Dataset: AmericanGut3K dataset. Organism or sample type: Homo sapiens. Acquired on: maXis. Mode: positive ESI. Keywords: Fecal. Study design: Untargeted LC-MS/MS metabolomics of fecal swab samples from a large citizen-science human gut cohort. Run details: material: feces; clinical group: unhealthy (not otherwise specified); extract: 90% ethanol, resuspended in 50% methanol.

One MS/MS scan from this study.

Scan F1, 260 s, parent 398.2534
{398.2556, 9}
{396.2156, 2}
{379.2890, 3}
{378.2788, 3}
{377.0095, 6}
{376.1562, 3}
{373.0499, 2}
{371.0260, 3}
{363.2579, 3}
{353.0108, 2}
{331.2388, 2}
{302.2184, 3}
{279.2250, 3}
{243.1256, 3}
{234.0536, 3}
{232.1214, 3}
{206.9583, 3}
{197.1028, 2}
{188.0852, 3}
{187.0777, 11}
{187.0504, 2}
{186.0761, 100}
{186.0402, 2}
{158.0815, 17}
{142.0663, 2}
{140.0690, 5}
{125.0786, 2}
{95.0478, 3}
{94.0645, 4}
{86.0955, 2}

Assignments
F1 (398.2534): Ion formula C21H36NO6+; adduct and structure open. (p = 0.91).
Fragment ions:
  398.2556: precursor
  186.0761: C8H12NO4+
  158.0815: C7H12NO3+
  94.0645: C6H8N+
